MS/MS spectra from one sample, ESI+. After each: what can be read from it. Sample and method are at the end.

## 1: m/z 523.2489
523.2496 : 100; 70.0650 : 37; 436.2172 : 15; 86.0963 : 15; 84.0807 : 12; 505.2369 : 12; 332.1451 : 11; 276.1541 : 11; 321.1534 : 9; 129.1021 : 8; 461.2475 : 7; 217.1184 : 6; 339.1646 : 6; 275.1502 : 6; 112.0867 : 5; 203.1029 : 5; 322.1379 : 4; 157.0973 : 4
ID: Ion C21H36N6NaO8+, likely [M+Na]+ of C21H36N6O8; structure open. Retention 198 s.
Fragment ions: 70.0650: C4H8N+ | 84.0807: C5H10N+ | 86.0963: C5H12N+ | 112.0867: C5H10N3+ | 129.1021: C6H13N2O+ | 157.0973: C7H13N2O2+ | 217.1184: C9H17N2O4+ | 275.1502: C14H19N4O2+ | 332.1451: C13H22N3O7+ | 436.2172: C18H31N5NaO6+ (C3H5NO2 lost) | 461.2475: C20H34N6NaO5+ (CH2O3 lost) | 505.2369: C21H34N6NaO7+ (H2O lost) | 523.2496: C21H36N6NaO8+ (precursor)

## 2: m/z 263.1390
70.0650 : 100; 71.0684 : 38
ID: Ion C14H19N2O3+, likely [M+H]+ of C14H18N2O3; structure open. Retention 199 s.
Fragment ions: 70.0650: C4H8N+

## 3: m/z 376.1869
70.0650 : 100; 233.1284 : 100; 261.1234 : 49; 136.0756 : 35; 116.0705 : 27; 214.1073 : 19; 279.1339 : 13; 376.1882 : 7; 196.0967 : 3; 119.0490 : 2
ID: Ion C19H26N3O5+, likely [M+H]+ of C19H25N3O5; structure open. Retention 199 s.
Candidates for C19H25N3O5 [M+H]+, with the chance of each: Pro-Tyr-Pro, O=C(NC(Cc1ccc(O)cc1)C(=O)N1CCCC1C(=O)O)C1CCCN1, p=46% | Tyr-Pro-Pro, NC(Cc1ccc(O)cc1)C(=O)N1CCCC1C(=O)N1CCCC1C(=O)O, p=6% | other, p=48%
Fragment ions: 70.0650: C4H8N+ | 116.0705: C5H10NO2+ | 136.0756: C8H10NO+ | 214.1073: C10H16NO4+ | 233.1284: C13H17N2O2+ | 261.1234: C14H17N2O3+ | 279.1339: C14H19N2O4+ (C5H7NO lost) | 376.1882: C19H26N3O5+ (precursor)

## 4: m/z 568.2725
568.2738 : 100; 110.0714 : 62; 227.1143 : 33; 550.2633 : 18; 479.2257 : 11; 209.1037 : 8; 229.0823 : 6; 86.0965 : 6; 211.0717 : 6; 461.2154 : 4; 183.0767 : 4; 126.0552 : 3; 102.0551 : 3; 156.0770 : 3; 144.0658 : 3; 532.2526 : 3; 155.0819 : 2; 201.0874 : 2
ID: Ion C24H38N7O9+, likely [M+H]+ of C24H37N7O9; structure open. Class: Polypeptides. Retention 200 s.
Fragment ions: 86.0965: C5H12N+ | 102.0551: C4H8NO2+ | 110.0714: C5H8N3+ | 126.0552: C6H8NO2+ | 144.0658: C6H10NO3+ | 156.0770: C6H10N3O2+ | 183.0767: C8H11N2O3+ | 209.1037: C9H13N4O2+ | 227.1143: C9H15N4O3+ | 532.2526: C24H34N7O7+ (2 H2O lost) | 568.2738: C24H38N7O9+ (precursor)

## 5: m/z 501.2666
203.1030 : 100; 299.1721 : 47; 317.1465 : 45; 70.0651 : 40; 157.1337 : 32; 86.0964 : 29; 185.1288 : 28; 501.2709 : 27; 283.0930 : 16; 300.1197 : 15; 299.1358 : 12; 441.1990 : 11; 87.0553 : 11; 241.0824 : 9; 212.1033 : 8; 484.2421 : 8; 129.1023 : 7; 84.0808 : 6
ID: Ion C21H37N6O8+, likely [M+H]+ of C21H36N6O8; structure open. Class: Polypeptides. Retention 200 s.
Fragment ions: 70.0651: C4H8N+ | 84.0808: C5H10N+ | 86.0964: C5H12N+ | 87.0553: C3H7N2O+ | 129.1023: C6H13N2O+ | 157.1337: C8H17N2O+ | 185.1288: C9H17N2O2+ | 212.1033: C9H14N3O3+ | 283.0930: C12H15N2O6+ | 299.1358: C14H21NO6+• | 317.1465: C14H23NO7+• | 441.1990: C19H29N4O8+ (C2H8N2 lost) | 501.2709: C21H37N6O8+ (precursor)

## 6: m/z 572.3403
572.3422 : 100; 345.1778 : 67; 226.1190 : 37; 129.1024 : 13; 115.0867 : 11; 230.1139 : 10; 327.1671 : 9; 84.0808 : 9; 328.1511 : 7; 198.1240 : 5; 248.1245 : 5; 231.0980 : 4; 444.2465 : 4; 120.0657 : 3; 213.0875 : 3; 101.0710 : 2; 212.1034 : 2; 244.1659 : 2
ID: Ion C25H46N7O8+, likely [M+H]+ of C25H45N7O8; structure open. Retention 201 s.
Candidates for C25H45N7O8 [M+H]+, with the chance of each: CC(C)C(NC(=O)C(N)CCCCN)C(=O)N1CCCC1C(=O)NC(CCC(N)=O)C(=O)NC(C(=O)O)C(C)O (in silico), p=10% | other, p=90%
Fragment ions: 84.0808: C5H10N+ | 115.0867: C5H11N2O+ | 120.0657: C4H10NO3+ | 129.1024: C6H13N2O+ | 198.1240: C9H16N3O2+ | 226.1190: C10H16N3O3+ | 327.1671: C16H25NO6+• | 328.1511: C16H24O7+• | 345.1778: C16H27NO7+• | 572.3422: C25H46N7O8+ (precursor)

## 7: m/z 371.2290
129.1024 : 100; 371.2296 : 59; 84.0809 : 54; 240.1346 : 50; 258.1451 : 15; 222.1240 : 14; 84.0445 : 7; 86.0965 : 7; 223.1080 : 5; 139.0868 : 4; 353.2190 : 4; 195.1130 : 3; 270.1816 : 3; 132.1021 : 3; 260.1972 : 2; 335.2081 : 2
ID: Ion formula C17H31N4O5+; adduct and structure open. Retention 202 s.
Candidates, with the chance of each: Glu-Lys-Leu, CC(C)CC(NC(=O)C(CCCCN)NC(=O)C(N)CCC(=O)O)C(=O)O as [M+H-H2O]+, p=6% | CC(C)CC(NC(=O)C(CCCCN)NC(=O)C1CCC(=O)N1)C(=O)O as [M+H]+ (in silico), p=4% | Glu-Lys-Ile, CCC(C)C(NC(=O)C(CCCCN)NC(=O)C(N)CCC(=O)O)C(=O)O as [M+H-H2O]+, p=4% | other, p=86%
Fragment ions: 84.0445: C4H6NO+ | 84.0809: C5H10N+ | 86.0965: C5H12N+ | 129.1024: C6H13N2O+ | 139.0868: C7H11N2O+ | 222.1240: C11H16N3O2+ | 223.1080: C11H15N2O3+ | 240.1346: C11H18N3O3+ | 258.1451: C11H20N3O4+ | 371.2296: C17H31N4O5+ (precursor)

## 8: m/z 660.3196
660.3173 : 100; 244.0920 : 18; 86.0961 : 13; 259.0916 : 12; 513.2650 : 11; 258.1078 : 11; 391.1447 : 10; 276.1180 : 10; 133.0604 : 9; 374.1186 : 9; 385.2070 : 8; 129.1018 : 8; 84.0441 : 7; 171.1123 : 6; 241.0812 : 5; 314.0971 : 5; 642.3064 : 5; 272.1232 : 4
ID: Ion C27H46N7O12+, likely [M+H]+ of C27H45N7O12; structure open. Class: Polypeptides. Retention 202 s.
Fragment ions: 84.0441: C4H6NO+ | 86.0961: C5H12N+ | 129.1018: C6H13N2O+ | 133.0604: C4H9N2O3+ | 171.1123: C8H15N2O2+ | 241.0812: C10H13N2O5+ | 244.0920: C9H14N3O5+ | 258.1078: C10H16N3O5+ | 259.0916: C10H15N2O6+ | 272.1232: C11H18N3O5+ | 276.1180: C10H18N3O6+ | 374.1186: C14H20N3O9+ | 660.3173: C27H46N7O12+ (precursor)

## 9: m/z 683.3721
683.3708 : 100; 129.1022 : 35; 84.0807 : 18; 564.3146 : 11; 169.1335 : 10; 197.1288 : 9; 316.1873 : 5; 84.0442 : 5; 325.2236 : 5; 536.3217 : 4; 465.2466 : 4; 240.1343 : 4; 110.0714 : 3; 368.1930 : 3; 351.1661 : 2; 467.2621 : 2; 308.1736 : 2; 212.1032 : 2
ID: Ion C30H51N8O10+, likely [M+H]+ of C30H50N8O10; structure open. Retention 204 s.
Candidates for C30H50N8O10 [M+H]+, with the chance of each: CC(C)C(NC(=O)C1CCCN1C(=O)C(CCCCN)NC(=O)C(CCC(N)=O)NC(=O)C1CCC(=O)N1)C(=O)NC(C(=O)O)C(C)O (in silico), p=15% | other, p=85%
Fragment ions: 84.0442: C4H6NO+ | 84.0807: C5H10N+ | 110.0714: C5H8N3+ | 129.1022: C6H13N2O+ | 169.1335: C9H17N2O+ | 197.1288: C10H17N2O2+ | 212.1032: C9H14N3O3+ | 240.1343: C11H18N3O3+ | 325.2236: C16H29N4O3+ | 351.1661: C16H23N4O5+ | 368.1930: C16H26N5O5+ | 564.3146: C26H42N7O7+ | 683.3708: C30H51N8O10+ (precursor)

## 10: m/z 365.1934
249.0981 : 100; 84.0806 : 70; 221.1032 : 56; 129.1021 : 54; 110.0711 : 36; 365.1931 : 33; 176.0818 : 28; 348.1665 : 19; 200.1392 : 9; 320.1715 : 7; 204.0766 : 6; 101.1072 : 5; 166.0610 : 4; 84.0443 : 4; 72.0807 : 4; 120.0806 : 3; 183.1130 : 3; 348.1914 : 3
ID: Ion C16H25N6O4+, likely [M+H]+ of C16H24N6O4; structure open. Retention 204 s.
Candidates for C16H24N6O4 [M+H]+, with the chance of each: CC(C)C(NC(=O)C(Cc1cnc[nH]1)NC(=O)C1CCC(=O)N1)C(N)=O, p=27% | other, p=73%
Fragment ions: 84.0806: C5H10N+ | 101.1072: C5H13N2+ | 110.0711: C5H8N3+ | 129.1021: C6H13N2O+ | 166.0610: C7H8N3O2+ | 176.0818: C9H10N3O+ | 200.1392: C9H18N3O2+ | 204.0766: C10H10N3O2+ | 221.1032: C10H13N4O2+ | 249.0981: C11H13N4O3+ | 320.1715: C15H22N5O3+ (CH3NO lost) | 348.1665: C16H22N5O4+ (NH3 lost) | 365.1931: C16H25N6O4+ (precursor)

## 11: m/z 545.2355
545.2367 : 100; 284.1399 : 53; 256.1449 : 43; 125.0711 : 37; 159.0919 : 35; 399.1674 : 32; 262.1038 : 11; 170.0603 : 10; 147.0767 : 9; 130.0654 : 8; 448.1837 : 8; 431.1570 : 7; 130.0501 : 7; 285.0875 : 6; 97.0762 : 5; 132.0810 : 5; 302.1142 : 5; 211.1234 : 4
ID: Ion C25H33N6O8+, likely [M+H]+ of C25H32N6O8; structure open. Retention 205 s.
Candidates for C25H32N6O8 [M+H]+, with the chance of each: NC(=O)CCC(NC(=O)C(CC(=O)O)NC(=O)C(Cc1c[nH]c2ccccc12)NC(=O)C1CCCN1)C(=O)O (in silico), p=21% | other, p=79%
Fragment ions: 97.0762: C5H9N2+ | 125.0711: C6H9N2O+ | 130.0501: C5H8NO3+ | 130.0654: C9H8N+ | 132.0810: C9H10N+ | 147.0767: C5H11N2O3+ | 159.0919: C10H11N2+ | 170.0603: C11H8NO+ | 211.1234: C14H15N2+ | 256.1449: C15H18N3O+ | 262.1038: C9H16N3O6+ | 284.1399: C16H18N3O2+ | 302.1142: C15H16N3O4+ | 399.1674: C22H25NO6+• | 545.2367: C25H33N6O8+ (precursor)

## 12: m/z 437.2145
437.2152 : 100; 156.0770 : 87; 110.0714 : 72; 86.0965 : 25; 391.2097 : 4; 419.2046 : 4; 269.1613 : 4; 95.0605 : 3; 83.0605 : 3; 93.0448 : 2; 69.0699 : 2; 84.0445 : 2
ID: Ion formula C19H29N6O6+; adduct and structure open. Class: Polypeptides. Retention 206 s.
Fragment ions: 86.0965: C5H12N+ | 110.0714: C5H8N3+ | 156.0770: C6H10N3O2+ | 269.1613: C12H21N4O3+ | 391.2097: C18H27N6O4+ (CH2O2 lost) | 419.2046: C19H27N6O5+ (H2O lost) | 437.2152: C19H29N6O6+ (precursor)

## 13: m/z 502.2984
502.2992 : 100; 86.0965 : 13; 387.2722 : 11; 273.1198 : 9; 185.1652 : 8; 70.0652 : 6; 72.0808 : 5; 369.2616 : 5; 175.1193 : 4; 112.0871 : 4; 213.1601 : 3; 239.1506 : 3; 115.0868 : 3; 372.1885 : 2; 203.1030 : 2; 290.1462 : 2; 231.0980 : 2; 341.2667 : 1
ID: Ion C21H40N7O7+, likely [M+H]+ of C21H39N7O7; structure open. Retention 206 s.
Candidates for C21H39N7O7 [M+H]+, with the chance of each: CCC(C)C(N)C(=O)NC(C(=O)NC(CCCNC(=N)N)C(=O)NC(CC(=O)O)C(=O)O)C(C)C (in silico), p=15% | other, p=85%
Fragment ions: 70.0652: C4H8N+ | 72.0808: C4H10N+ | 86.0965: C5H12N+ | 112.0871: C5H10N3+ | 115.0868: C5H11N2O+ | 175.1193: C6H15N4O2+ | 185.1652: C10H21N2O+ | 213.1601: C11H21N2O2+ | 239.1506: C11H19N4O2+ | 273.1198: C10H17N4O5+ | 290.1462: C10H20N5O5+ | 502.2992: C21H40N7O7+ (precursor)

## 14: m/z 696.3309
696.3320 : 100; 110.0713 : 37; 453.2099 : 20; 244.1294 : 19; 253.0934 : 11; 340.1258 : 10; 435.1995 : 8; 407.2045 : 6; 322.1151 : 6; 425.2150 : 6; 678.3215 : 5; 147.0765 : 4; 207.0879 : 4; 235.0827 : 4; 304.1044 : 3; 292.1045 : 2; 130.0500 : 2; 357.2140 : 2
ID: Ion C29H46N9O11+, likely [M+H]+ of C29H45N9O11; structure open. Retention 208 s.
Fragment ions: 110.0713: C5H8N3+ | 130.0500: C5H8NO3+ | 147.0765: C5H11N2O3+ | 207.0879: C9H11N4O2+ | 235.0827: C10H11N4O3+ | 678.3215: C29H44N9O10+ (H2O lost) | 696.3320: C29H46N9O11+ (precursor)

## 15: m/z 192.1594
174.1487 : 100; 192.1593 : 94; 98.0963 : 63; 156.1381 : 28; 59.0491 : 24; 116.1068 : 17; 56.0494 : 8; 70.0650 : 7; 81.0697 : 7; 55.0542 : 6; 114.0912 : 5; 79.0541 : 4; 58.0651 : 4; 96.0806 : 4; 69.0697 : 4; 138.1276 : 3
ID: [M+H]+, C9H21NO3, C(C(C)O)N(CC(C)O)CC(C)O, Triisopropanolamine [level 2] Isomers are not excluded. Retention 208 s.
Fragment ions: 59.0491: C3H7O+ | 81.0697: C6H9+ | 96.0806: C6H10N+ (C3H12O3 lost) | 98.0963: C6H12N+ (C3H10O3 lost) | 114.0912: C6H12NO+ (C3H10O2 lost) | 116.1068: C6H14NO+ (C3H8O2 lost) | 138.1276: C9H16N+ (3 H2O lost) | 156.1381: C9H18NO+ (2 H2O lost) | 174.1487: C9H20NO2+ (H2O lost) | 192.1593: C9H22NO3+ (precursor)

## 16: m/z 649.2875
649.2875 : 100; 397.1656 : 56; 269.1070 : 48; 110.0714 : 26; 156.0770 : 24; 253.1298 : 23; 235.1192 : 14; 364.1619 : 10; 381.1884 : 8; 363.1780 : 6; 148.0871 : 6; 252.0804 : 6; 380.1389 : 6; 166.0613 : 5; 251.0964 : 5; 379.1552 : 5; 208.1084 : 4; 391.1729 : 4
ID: Ion C27H41N10O7S+, likely [M+H]+ of C27H40N10O7S; structure open. Retention 210 s.
Candidates for C27H40N10O7S [M+H]+, with the chance of each: CSCCC(N)C(=O)NC(Cc1cnc[nH]1)C(=O)NC(CCC(N)=O)C(=O)N1CCCC1C(=O)NC(Cc1cnc[nH]1)C(=O)O (in silico), p=20% | CSCCC(N)C(=O)NC(Cc1cnc[nH]1)C(=O)NC(CCC(N)=O)C(=O)NC(Cc1cnc[nH]1)C(=O)N1CCCC1C(=O)O (in silico), p=3% | other, p=77%
Fragment ions: 110.0714: C5H8N3+ | 148.0871: C8H10N3+ | 156.0770: C6H10N3O2+ | 166.0613: C7H8N3O2+ | 649.2875: C27H41N10O7S+ (precursor)

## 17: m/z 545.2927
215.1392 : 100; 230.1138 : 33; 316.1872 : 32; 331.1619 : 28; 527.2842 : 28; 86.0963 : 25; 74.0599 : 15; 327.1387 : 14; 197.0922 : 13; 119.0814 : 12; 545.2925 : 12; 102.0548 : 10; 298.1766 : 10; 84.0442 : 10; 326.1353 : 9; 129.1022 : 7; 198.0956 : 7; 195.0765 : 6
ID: Ion C23H41N6O9+, likely [M+H]+ of C23H40N6O9; structure open. Retention 211 s.
Fragment ions: 74.0599: C3H8NO+ | 84.0442: C4H6NO+ | 86.0963: C5H12N+ | 102.0548: C4H8NO2+ | 119.0814: C4H11N2O2+ | 129.1022: C6H13N2O+ | 195.0765: C9H11N2O3+ | 197.0922: C9H13N2O3+ | 215.1392: C10H19N2O3+ | 230.1138: C9H16N3O4+ | 298.1766: C14H24N3O4+ | 316.1872: C14H26N3O5+ | 326.1353: C14H20N3O6+ | 327.1387: C11H23N2O9+ | 331.1619: C13H23N4O6+ | 545.2925: C23H41N6O9+ (precursor)

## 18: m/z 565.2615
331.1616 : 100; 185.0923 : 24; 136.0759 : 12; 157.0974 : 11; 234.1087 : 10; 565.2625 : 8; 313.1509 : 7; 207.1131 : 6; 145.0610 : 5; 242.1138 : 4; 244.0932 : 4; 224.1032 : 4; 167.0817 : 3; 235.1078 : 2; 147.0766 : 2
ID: Ion C25H37N6O9+, likely [M+H]+ of C25H36N6O9; structure open. Class: Polypeptides. Retention 211 s.
Candidates for C25H36N6O9 [M+H]+, with the chance of each: CC(N)C(=O)NC(Cc1ccc(O)cc1)C(=O)N1CCCC1C(=O)NC(CO)C(=O)NCC(=O)NC(C)C(=O)O (in silico), p=10% | CC(NC(=O)CNC(=O)C(CO)NC(=O)C1CCCN1C(=O)C(C)NC(=O)C(N)Cc1ccc(O)cc1)C(=O)O (in silico), p=3% | other, p=87%
Fragment ions: 136.0759: C8H10NO+ | 145.0610: C5H9N2O3+ | 157.0974: C7H13N2O2+ | 185.0923: C8H13N2O3+ | 207.1131: C11H15N2O2+ | 234.1087: C8H16N3O5+ | 313.1509: C13H21N4O5+ | 331.1616: C13H23N4O6+ | 565.2625: C25H37N6O9+ (precursor)

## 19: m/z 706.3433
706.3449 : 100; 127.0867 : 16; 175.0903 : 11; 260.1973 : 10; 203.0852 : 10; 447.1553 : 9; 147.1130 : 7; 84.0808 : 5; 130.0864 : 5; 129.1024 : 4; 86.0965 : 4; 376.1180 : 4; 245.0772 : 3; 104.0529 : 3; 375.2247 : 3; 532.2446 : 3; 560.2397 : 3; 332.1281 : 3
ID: Ion C29H52N7O11S+, likely [M+H]+ of C29H51N7O11S; structure open. Retention 213 s.
Fragment ions: 84.0808: C5H10N+ | 86.0965: C5H12N+ | 104.0529: C4H10NS+ | 127.0867: C6H11N2O+ | 129.1024: C6H13N2O+ | 130.0864: C6H12NO2+ | 147.1130: C6H15N2O2+ | 175.0903: C7H15N2OS+ | 260.1973: C12H26N3O3+ | 706.3449: C29H52N7O11S+ (precursor)

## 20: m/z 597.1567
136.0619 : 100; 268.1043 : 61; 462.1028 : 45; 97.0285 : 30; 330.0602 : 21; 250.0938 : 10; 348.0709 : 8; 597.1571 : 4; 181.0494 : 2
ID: Ion C20H26N10O10P+, likely [M+H]+ of C20H25N10O10P; structure open. Retention 214 s.
Candidates for C20H25N10O10P [M+H]+, with the chance of each: Nc1ncnc2c1ncn2C1OC(COP(=O)(O)OC2C(CO)OC(n3cnc4c(N)ncnc43)C2O)C(O)C1O, p=46% | Nc1ncnc2c1ncn2C1OC(COP(=O)(O)OC2C(O)C(CO)OC2n2cnc3c(N)ncnc32)C(O)C1O, p=18% | Nc1ncnc2c1ncn2C1OC(COP(=O)(O)OCC2OC(n3cnc4c(N)ncnc43)C(O)C2O)C(O)C1O, p=3% | Nc1ncnc2c1ncn2C1OC(CO)C(OP(=O)(O)OC2C(CO)OC(n3cnc4c(N)ncnc43)C2O)C1O, p=3% | other, p=30%
Fragment ions: 97.0285: C5H5O2+ | 136.0619: C5H6N5+ | 250.0938: C10H12N5O3+ | 597.1571: C20H26N10O10P+ (precursor)

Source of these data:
Organism or sample type: Bifidobacterium longum
Mass spectrometer: Orbitrap Fusion Lumos
Preparation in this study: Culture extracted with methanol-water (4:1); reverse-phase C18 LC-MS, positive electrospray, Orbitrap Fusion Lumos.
This injection: extract: methanol-water (4:1); method: C18 reverse phase, positive ESI, Orbitrap Fusion Lumos; treatment: cholic acid and deoxycholic acid without GR-7; material: culture; time: 8 hours
Study: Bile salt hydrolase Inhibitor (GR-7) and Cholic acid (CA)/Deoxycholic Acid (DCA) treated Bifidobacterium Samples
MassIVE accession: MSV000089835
